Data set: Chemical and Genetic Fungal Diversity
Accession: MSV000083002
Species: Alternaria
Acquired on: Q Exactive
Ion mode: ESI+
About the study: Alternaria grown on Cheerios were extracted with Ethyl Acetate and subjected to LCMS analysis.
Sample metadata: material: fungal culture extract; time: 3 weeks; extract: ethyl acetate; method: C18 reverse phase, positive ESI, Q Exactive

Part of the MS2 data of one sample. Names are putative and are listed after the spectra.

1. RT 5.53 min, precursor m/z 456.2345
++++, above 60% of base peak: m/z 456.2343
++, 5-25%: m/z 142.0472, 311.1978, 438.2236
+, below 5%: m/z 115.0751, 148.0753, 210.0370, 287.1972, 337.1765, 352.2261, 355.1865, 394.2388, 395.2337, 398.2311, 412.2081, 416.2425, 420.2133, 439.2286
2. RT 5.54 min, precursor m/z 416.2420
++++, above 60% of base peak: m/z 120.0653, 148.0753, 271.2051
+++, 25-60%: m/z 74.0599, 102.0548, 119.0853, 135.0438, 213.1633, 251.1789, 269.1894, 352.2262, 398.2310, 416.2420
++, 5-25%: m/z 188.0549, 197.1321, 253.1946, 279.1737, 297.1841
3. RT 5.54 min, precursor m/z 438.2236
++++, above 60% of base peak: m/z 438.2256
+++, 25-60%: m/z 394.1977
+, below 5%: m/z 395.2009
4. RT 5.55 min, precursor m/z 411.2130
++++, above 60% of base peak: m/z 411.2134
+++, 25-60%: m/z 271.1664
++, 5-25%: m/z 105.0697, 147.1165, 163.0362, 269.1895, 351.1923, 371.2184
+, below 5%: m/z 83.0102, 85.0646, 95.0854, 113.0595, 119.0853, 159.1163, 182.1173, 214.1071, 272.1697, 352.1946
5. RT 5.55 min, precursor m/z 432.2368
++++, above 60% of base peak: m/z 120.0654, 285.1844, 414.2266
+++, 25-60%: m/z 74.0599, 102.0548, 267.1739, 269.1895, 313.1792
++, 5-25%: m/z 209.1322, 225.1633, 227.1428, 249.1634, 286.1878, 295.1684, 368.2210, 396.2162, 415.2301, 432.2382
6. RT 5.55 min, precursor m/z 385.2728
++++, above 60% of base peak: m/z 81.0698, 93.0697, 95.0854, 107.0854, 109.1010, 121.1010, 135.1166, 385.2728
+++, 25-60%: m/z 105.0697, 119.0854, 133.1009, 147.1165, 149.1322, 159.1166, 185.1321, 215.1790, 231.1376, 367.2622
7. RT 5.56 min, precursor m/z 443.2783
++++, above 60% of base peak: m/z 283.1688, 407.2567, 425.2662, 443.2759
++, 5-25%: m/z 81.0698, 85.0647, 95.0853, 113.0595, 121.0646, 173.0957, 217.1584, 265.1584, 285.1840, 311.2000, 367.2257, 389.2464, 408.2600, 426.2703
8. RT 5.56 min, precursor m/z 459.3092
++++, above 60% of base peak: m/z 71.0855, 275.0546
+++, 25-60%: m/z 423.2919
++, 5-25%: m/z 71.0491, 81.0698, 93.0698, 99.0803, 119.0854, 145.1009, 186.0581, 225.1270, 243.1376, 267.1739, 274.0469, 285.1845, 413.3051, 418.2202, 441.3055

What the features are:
1 (456.2345): Likely formula C24H35NO6 ([M+Na]+, ion C24H35NNaO6+).
Peak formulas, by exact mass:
  115.0751 C6H11O2+
  142.0472 C4H9NNaO3+
  148.0753 C9H10NO+
  210.0370 C7H9NNaO5+
  287.1972 C17H28NaO2+
  311.1978 C19H28NaO2+
  337.1765 C20H26NaO3+
  352.2261 C23H30NO2+
  355.1865 C20H28NaO4+
  398.2311 C24H32NO4+ (H3NaO2 lost)
  412.2081 C22H31NNaO5+ (C2H4O lost)
  416.2425 C24H34NO5+ (HNaO lost)
  438.2236 C24H33NNaO5+ (H2O lost)
  456.2343 precursor
2 (416.2420): Ion formula C24H34NO5+; adduct and structure open.
Peak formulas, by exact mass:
  74.0599 C3H8NO+
  102.0548 C4H8NO2+
  119.0853 C9H11+
  120.0653 C4H10NO3+
  135.0438 C8H7O2+
  148.0753 C9H10NO+
  188.0549 C7H10NO5+
  197.1321 C15H17+
  213.1633 C16H21+
  251.1789 C19H23+
  253.1946 C19H25+
  269.1894 C19H25O+
  271.2051 C19H27O+
  279.1737 C20H23O+
  297.1841 C20H25O2+
  352.2262 C23H30NO2+ (CH2O2 + H2O lost)
  398.2310 C24H32NO4+ (H2O lost)
  416.2420 precursor
3 (438.2236): Likely formula C24H33NO5 ([M+Na]+, ion C24H33NNaO5+).
Peak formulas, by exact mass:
  394.1977 C22H29NNaO4+ (C2H4O lost)
  438.2256 precursor
4 (411.2130): Likely formula C23H32O5 ([M+Na]+, ion C23H32NaO5+). Estimated probability 0.93.
Peak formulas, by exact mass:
  83.0102 C2H4NaO2+
  85.0646 C5H9O+
  95.0854 C7H11+
  105.0697 C8H9+
  113.0595 C6H9O2+
  119.0853 C9H11+
  147.1165 C11H15+
  159.1163 C12H15+
  163.0362 C7H8NaO3+
  269.1895 C19H25O+
  271.1664 C16H24NaO2+
  351.1923 C21H28NaO3+ (C2H4O2 lost)
  411.2134 precursor
5 (432.2368): Likely formula C24H33NO6 ([M+H]+, ion C24H34NO6+). Estimated probability 0.70.
Peak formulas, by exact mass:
  74.0599 C3H8NO+
  102.0548 C4H8NO2+
  120.0654 C4H10NO3+
  209.1322 C16H17+
  225.1633 C17H21+
  227.1428 C16H19O+
  249.1634 C19H21+
  267.1739 C19H23O+
  269.1895 C19H25O+
  285.1844 C19H25O2+
  295.1684 C20H23O2+
  313.1792 C20H25O3+
  368.2210 C23H30NO3+ (CH2O2 + H2O lost)
  396.2162 C24H30NO4+ (2 H2O lost)
  414.2266 C24H32NO5+ (H2O lost)
  432.2382 precursor
6 (385.2728): Ion formula C25H37O3+; adduct and structure open. Estimated probability 1.00.
Peak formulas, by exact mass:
  81.0698 C6H9+
  93.0697 C7H9+
  95.0854 C7H11+
  105.0697 C8H9+
  107.0854 C8H11+
  109.1010 C8H13+
  119.0854 C9H11+
  121.1010 C9H13+
  133.1009 C10H13+
  135.1166 C10H15+
  147.1165 C11H15+
  149.1322 C11H17+
  159.1166 C12H15+
  185.1321 C14H17+
  215.1790 C16H23+
  231.1376 C15H19O2+
  367.2622 C25H35O2+ (H2O lost)
  385.2728 precursor
7 (443.2783): Ion formula C27H39O5+; adduct and structure open. Estimated probability 1.00.
Peak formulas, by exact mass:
  81.0698 C6H9+
  85.0647 C5H9O+
  95.0853 C7H11+
  113.0595 C6H9O2+
  121.0646 C8H9O+
  173.0957 C12H13O+
  217.1584 C15H21O+
  265.1584 C19H21O+
  283.1688 C19H23O2+
  285.1840 C19H25O2+
  311.2000 C21H27O2+
  367.2257 C24H31O3+ (C3H8O2 lost)
  389.2464 C27H33O2+ (3 H2O lost)
  407.2567 C27H35O3+ (2 H2O lost)
  425.2662 C27H37O4+ (H2O lost)
  443.2759 precursor
8 (459.3092): Ion formula C28H43O5+; adduct and structure open.
Peak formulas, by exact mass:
  71.0491 C4H7O+
  71.0855 C5H11+
  81.0698 C6H9+
  93.0698 C7H9+
  99.0803 C6H11O+
  119.0854 C9H11+
  145.1009 C11H13+
  225.1270 C16H17O+
  243.1376 C16H19O2+
  267.1739 C19H23O+
  285.1845 C19H25O2+
  413.3051 C27H41O3+ (CH2O2 lost)
